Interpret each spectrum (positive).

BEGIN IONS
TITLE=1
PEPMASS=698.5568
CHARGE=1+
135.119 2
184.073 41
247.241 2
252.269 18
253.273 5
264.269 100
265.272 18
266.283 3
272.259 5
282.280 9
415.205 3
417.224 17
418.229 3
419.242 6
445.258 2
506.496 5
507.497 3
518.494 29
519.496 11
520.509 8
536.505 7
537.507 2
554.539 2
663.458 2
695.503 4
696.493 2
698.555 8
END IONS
HexCer 18:1;O2/16:1, C40H75NO8, [M+H]+; hexosylceramide by its class-specific fragments. Double-bond positions are not determined. Retention time: 10.3 min.
Peak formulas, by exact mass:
- m/z 252.269 C17H34N+
- m/z 264.269 C18H34N+
- m/z 272.259 C16H34NO2+
- m/z 282.280 C18H36NO+
- m/z 506.496 C33H64NO2+
- m/z 518.494 C34H64NO2+
- m/z 520.509 C34H66NO2+
- m/z 536.505 C34H66NO3+
- m/z 698.555 precursor

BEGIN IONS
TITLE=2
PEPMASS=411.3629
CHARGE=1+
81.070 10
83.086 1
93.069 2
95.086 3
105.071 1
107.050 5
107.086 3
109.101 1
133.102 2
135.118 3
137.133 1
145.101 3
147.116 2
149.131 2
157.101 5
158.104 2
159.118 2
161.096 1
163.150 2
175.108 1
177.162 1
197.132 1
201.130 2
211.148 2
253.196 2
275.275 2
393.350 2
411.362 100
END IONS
Ion formula C29H47O+; adduct and structure open. Class: Steroids and steroid derivatives. Retention time: 11.3 min.
Peak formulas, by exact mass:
- m/z 81.070 C6H9+
- m/z 83.086 C6H11+
- m/z 93.069 C7H9+
- m/z 95.086 C7H11+
- m/z 105.071 C8H9+
- m/z 107.050 C7H7O+
- m/z 107.086 C8H11+
- m/z 109.101 C8H13+
- m/z 133.102 C10H13+
- m/z 135.118 C10H15+
- m/z 137.133 C10H17+
- m/z 145.101 C11H13+
- m/z 147.116 C11H15+
- m/z 157.101 C12H13+
- m/z 159.118 C12H15+
- m/z 161.096 C11H13O+
- m/z 197.132 C15H17+
- m/z 211.148 C16H19+
- m/z 253.196 C19H25+
- m/z 411.362 precursor
Structure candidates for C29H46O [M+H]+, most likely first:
- Stigmasta-3,5-dien-7-one, CCC(CCC(C)C1CCC2C3C(=O)C=C4C=CCCC4(C)C3CCC12C)C(C)C 0.32
- CCC(CCC(C)C1CCC2C3=CC=C4CC(O)C=CC4(C)C3CCC21C)C(C)C 0.15
- something else 0.53

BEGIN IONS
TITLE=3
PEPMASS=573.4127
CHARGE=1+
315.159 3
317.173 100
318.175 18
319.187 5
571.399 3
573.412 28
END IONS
Ion C33H58NaO6+, likely [M+Na]+ of C33H58O6; structure open. Retention time: 10.1 min.
Peak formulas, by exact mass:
- m/z 317.173 C17H26NaO4+
- m/z 573.412 precursor

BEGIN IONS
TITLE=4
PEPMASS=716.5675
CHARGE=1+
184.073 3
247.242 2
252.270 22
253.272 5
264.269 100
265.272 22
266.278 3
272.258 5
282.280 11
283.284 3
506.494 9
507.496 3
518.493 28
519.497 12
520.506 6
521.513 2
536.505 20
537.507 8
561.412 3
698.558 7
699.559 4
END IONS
Ion C40H78NO9+, likely [M+H]+ of C40H77NO9; structure open. Class: Sphingolipids. Retention time: 10.2 min.
Peak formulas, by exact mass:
- m/z 252.270 C17H34N+
- m/z 264.269 C18H34N+
- m/z 272.258 C16H34NO2+
- m/z 282.280 C18H36NO+
- m/z 506.494 C33H64NO2+
- m/z 518.493 C34H64NO2+
- m/z 536.505 C34H66NO3+
- m/z 698.558 C40H76NO8+

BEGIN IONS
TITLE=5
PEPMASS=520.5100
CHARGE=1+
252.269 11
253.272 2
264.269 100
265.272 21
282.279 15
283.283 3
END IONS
Lipid: Cer 18:1;O2/16:0 (C34H67NO3, [M+H-H2O]+). Retention time: 11.4 min.
Peak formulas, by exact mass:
- m/z 252.269 C17H34N+
- m/z 264.269 C18H34N+
- m/z 282.279 C18H36NO+

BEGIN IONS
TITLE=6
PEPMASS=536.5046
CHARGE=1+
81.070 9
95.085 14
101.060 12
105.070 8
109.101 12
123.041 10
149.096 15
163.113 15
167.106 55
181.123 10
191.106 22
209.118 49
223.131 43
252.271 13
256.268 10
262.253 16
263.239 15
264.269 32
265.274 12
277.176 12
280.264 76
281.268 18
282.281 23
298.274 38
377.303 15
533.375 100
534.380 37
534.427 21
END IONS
Fragments are those of a ceramide. Mass fits Cer 34:2;O2, C34H65NO3, as [M+H]+. Retention time: 10.4 min.
Peak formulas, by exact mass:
- m/z 81.070 C6H9+
- m/z 95.085 C7H11+
- m/z 101.060 C5H9O2+
- m/z 105.070 C8H9+
- m/z 109.101 C8H13+
- m/z 149.096 C10H13O+
- m/z 163.113 C11H15O+
- m/z 167.106 C10H15O2+
- m/z 181.123 C11H17O2+
- m/z 191.106 C12H15O2+
- m/z 209.118 C12H17O3+
- m/z 262.253 C18H32N+
- m/z 264.269 C18H34N+
- m/z 280.264 C18H34NO+
- m/z 298.274 C18H36NO2+

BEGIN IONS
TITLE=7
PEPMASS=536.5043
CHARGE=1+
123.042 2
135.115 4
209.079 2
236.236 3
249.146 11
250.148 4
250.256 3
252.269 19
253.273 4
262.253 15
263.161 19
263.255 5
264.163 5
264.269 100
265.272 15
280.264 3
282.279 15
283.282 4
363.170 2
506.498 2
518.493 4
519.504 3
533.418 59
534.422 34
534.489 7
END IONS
Fragments are those of a ceramide. Mass fits Cer 18:1;O2/16:1, C34H65NO3, as [M+H]+. Retention time: 11.0 min.
Peak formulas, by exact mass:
- m/z 252.269 C17H34N+
- m/z 262.253 C18H32N+
- m/z 264.269 C18H34N+
- m/z 282.279 C18H36NO+
- m/z 518.493 C34H64NO2+

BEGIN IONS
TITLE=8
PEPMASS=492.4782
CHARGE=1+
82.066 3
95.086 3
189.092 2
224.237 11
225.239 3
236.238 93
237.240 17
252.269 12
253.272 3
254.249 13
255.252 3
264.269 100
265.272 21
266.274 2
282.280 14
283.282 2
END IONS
Lipid: Cer 32:1;O2 (C32H63NO3, [M+H-H2O]+). Retention time: 10.9 min.
Peak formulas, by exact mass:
- m/z 224.237 C15H30N+
- m/z 236.238 C16H30N+
- m/z 252.269 C17H34N+
- m/z 254.249 C16H32NO+
- m/z 264.269 C18H34N+
- m/z 282.280 C18H36NO+

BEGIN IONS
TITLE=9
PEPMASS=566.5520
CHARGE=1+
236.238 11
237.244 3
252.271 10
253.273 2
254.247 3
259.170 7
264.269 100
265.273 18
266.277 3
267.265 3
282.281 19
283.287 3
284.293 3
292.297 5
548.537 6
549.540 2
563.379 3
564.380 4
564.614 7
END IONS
Cer 18:1;O2/18:0, C36H71NO3, [M+H]+; ceramide by its class-specific fragments. Double-bond positions are not determined. Retention time: 12.2 min.
Peak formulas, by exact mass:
- m/z 236.238 C16H30N+
- m/z 264.269 C18H34N+
- m/z 282.281 C18H36NO+

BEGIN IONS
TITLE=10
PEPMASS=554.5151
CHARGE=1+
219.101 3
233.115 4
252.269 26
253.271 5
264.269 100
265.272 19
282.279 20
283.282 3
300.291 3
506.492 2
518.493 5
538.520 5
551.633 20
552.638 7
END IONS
Ion C34H68NO4+, likely [M+H]+ of C34H67NO4; structure open. Retention time: 11.0 min.
Peak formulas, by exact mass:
- m/z 252.269 C17H34N+
- m/z 264.269 C18H34N+
- m/z 282.279 C18H36NO+
- m/z 518.493 C34H64NO2+

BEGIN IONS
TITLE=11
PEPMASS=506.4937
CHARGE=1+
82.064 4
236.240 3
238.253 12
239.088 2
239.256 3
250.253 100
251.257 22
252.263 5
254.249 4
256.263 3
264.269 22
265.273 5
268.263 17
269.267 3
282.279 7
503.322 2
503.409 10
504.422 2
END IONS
Ion C33H64NO2+, likely [M+H-H2O]+ of C33H65NO3; structure open. Class: Sphingolipids. Retention time: 11.2 min.
Peak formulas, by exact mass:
- m/z 238.253 C16H32N+
- m/z 250.253 C17H32N+
- m/z 254.249 C16H32NO+
- m/z 264.269 C18H34N+
- m/z 268.263 C17H34NO+
- m/z 282.279 C18H36NO+

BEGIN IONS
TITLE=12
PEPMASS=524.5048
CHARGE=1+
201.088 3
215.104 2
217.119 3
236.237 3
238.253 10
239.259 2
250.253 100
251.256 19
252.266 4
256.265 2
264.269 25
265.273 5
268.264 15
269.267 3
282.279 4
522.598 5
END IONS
Ion C33H66NO3+, likely [M+H]+ of C33H65NO3; structure open. Class: Sphingolipids. Retention time: 11.2 min.
Peak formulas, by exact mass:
- m/z 238.253 C16H32N+
- m/z 250.253 C17H32N+
- m/z 264.269 C18H34N+
- m/z 268.264 C17H34NO+

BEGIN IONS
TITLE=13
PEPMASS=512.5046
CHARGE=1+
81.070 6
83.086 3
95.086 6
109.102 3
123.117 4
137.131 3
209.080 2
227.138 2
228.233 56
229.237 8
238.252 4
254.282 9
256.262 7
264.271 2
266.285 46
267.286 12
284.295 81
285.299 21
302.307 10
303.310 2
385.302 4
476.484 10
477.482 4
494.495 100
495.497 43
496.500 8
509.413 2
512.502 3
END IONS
Level 3: C32H65NO3 | [M+H]+ | Cer 32:0;O2 or isomer. Only the total of carbons and double bonds is known. Belongs to ceramide. Retention time: 11.1 min.
Peak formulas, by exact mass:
- m/z 95.086 C7H11+
- m/z 109.102 C8H13+
- m/z 123.117 C9H15+
- m/z 228.233 C14H30NO+
- m/z 266.285 C18H36N+
- m/z 284.295 C18H38NO+
- m/z 302.307 C18H40NO2+
- m/z 476.484 C32H62NO+
- m/z 494.495 C32H64NO2+
- m/z 512.502 precursor

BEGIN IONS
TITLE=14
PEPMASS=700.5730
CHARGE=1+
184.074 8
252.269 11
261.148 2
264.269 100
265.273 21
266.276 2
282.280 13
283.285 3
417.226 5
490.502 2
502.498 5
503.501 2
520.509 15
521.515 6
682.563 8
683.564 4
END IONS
Head-group and chain ions give hexosylceramide: HexCer 18:1;O2/16:0, C40H77NO8, [M+H]+. Retention time: 10.4 min.
Peak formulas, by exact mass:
- m/z 252.269 C17H34N+
- m/z 264.269 C18H34N+
- m/z 282.280 C18H36NO+
- m/z 502.498 C34H64NO+
- m/z 520.509 C34H66NO2+
- m/z 682.563 C40H76NO7+

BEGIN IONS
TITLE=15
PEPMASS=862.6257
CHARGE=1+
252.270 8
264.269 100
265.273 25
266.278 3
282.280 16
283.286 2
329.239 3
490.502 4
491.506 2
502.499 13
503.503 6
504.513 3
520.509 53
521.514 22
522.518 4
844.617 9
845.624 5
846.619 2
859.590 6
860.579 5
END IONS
C46H87NO13, seen as [M+H]+: Hex2Cer 18:1;O2/16:0. Double-bond positions are not determined. Retention time: 10.1 min.
Peak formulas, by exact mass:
- m/z 252.270 C17H34N+
- m/z 264.269 C18H34N+
- m/z 282.280 C18H36NO+
- m/z 502.499 C34H64NO+
- m/z 520.509 C34H66NO2+
- m/z 844.617 C46H86NO12+

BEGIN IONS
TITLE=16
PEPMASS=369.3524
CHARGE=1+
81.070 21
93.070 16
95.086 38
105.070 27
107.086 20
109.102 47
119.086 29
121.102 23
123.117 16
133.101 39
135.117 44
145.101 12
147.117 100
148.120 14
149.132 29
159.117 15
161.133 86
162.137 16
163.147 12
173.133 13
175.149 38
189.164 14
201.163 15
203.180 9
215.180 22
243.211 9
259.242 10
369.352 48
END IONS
Ion formula C27H45+; adduct and structure open. Class: Steroids and steroid derivatives. Retention time: 11.1 min.
Peak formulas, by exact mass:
- m/z 81.070 C6H9+
- m/z 93.070 C7H9+
- m/z 95.086 C7H11+
- m/z 105.070 C8H9+
- m/z 107.086 C8H11+
- m/z 109.102 C8H13+
- m/z 119.086 C9H11+
- m/z 121.102 C9H13+
- m/z 123.117 C9H15+
- m/z 133.101 C10H13+
- m/z 135.117 C10H15+
- m/z 145.101 C11H13+
- m/z 147.117 C11H15+
- m/z 149.132 C11H17+
- m/z 159.117 C12H15+
- m/z 161.133 C12H17+
- m/z 173.133 C13H17+
- m/z 175.149 C13H19+
- m/z 189.164 C14H21+
- m/z 201.163 C15H21+
- m/z 203.180 C15H23+
- m/z 215.180 C16H23+
- m/z 243.211 C18H27+
- m/z 259.242 C19H31+
- m/z 369.352 precursor

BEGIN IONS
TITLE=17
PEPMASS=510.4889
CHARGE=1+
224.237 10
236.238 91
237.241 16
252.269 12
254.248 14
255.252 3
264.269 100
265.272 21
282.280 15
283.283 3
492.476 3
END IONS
Cer 32:1;O2, C32H63NO3, [M+H]+; ceramide by its class-specific fragments. Sum composition; the individual chains are not resolved. Retention time: 10.8 min.
Peak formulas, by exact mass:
- m/z 224.237 C15H30N+
- m/z 236.238 C16H30N+
- m/z 252.269 C17H34N+
- m/z 254.248 C16H32NO+
- m/z 264.269 C18H34N+
- m/z 282.280 C18H36NO+

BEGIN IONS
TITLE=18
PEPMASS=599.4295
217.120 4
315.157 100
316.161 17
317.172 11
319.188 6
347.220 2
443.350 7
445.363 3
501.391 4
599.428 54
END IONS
No annotation. Retention time: 11.0 min.

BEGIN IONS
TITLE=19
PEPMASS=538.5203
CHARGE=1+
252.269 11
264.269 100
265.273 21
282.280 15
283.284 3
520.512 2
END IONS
ceramide; Cer 18:1;O2/16:0; C34H67NO3; [M+H]+. Retention time: 11.4 min.
Peak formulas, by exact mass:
- m/z 252.269 C17H34N+
- m/z 264.269 C18H34N+
- m/z 282.280 C18H36NO+

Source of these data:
Organism: Homo sapiens
Acquired on: maXis
Preparation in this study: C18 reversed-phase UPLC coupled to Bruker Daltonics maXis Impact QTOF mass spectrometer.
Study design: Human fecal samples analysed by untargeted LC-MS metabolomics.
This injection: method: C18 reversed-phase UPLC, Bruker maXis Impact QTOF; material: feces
Data set: ONR - Human- QTOF
